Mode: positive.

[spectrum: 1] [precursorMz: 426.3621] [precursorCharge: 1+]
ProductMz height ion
85.0297 100 C4H5O2+
426.3627 95 precursor
355.2186 13
367.2878 13 C22H39O4+
144.1034 12 C7H14NO2+
373.2309 10
309.2795 10 C20H37O2+
135.1177 5 C10H15+
265.2565 4 C18H33O+
86.0331 4
356.2257 4
247.2440 4
371.1891 4
149.1316 3
145.1036 3
374.2349 3
368.2897 3
109.0997 3
83.0879 3
123.1174 3
89.0605 3
269.1781 3
-> Ion formula C25H48NO4+; adduct and structure open. Class: Fatty Acyls. tR 7.4 min.

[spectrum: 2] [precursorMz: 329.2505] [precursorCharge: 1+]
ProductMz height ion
149.0614 100 C9H9O2+
131.0871 79 C10H11+
329.2502 67 precursor
133.1027 59 C10H13+
145.1029 57 C11H13+
91.0555 50 C7H7+
117.0705 46 C9H9+
93.0706 45 C7H9+
119.0858 44 C9H11+
95.0861 41 C7H11+
121.1016 41 C9H13+
173.1328 39 C13H17+
147.1181 38 C11H15+
105.0708 36 C8H9+
159.1194 35
105.0358 33 C7H5O+
107.0863 33 C8H11+
161.1333 30 C12H17+
81.0714 27 C6H9+
135.1183 25 C10H15+
175.1509 23
109.1010 22 C8H13+
-> Ion formula C22H33O2+; adduct and structure open. tR 8.0 min.

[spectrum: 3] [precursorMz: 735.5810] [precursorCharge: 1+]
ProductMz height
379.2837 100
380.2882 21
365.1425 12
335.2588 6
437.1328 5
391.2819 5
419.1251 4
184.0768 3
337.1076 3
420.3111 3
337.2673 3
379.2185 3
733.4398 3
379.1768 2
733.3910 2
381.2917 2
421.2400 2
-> Ion formula C42H80NaO8+; adduct and structure open. Class: Glycerolipids. tR 8.2 min.

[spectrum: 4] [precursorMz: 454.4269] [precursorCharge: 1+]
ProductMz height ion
270.3160 100 C18H40N+
184.1337 79 C10H18NO2+
138.1273 54 C9H16N+
408.4196 40 C27H54NO+
264.2682 39 C18H34N+
436.4177 37 C28H54NO2+
166.1241 36 C10H16NO+
268.3018 19 C18H38N+
271.3190 18
149.0602 16
265.2739 13
185.1363 12
409.4222 11
437.4226 10
139.1301 10
121.1027 10 C9H13+
252.2692 9 C17H34N+
93.0707 9 C7H9+
282.2799 8 C18H36NO+
139.1147 7
438.4179 4
-> Cer 28:1;O2, C28H55NO3, [M+H]+; ceramide by its class-specific fragments. tR 9.2 min.

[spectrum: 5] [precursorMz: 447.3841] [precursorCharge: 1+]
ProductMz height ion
165.0913 100 C10H13O2+
135.0807 49 C9H11O+
163.0753 41 C10H11O2+
429.3726 21 C29H49O2+
181.0857 11 C10H13O3+
107.0850 10 C8H11+
166.0943 9
430.3776 9
139.0758 8 C8H11O2+
177.0933 6 C11H13O2+
153.0925 6 C9H13O2+
149.0957 5 C10H13O+
136.0830 5
445.2293 5
205.1209 5 C13H17O2+
163.1130 5 C11H15O+
164.0814 5
447.3843 4 precursor
191.1107 3
137.0982 3
179.1075 3
91.0560 2
-> Ion formula C29H51O3+; adduct and structure open. Class: Prenol lipids. tR 10.5 min.

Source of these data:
Sample origin: Homo sapiens
MS platform: maXis
Preparation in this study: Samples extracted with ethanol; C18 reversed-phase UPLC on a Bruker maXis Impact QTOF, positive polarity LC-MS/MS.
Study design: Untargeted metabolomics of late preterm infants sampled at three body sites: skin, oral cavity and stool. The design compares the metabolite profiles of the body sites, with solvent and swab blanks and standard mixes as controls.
Method: C18 RP-UPLC maXis Impact positive mode
Material: feces
Clinical group: healthy late preterm infant
MassIVE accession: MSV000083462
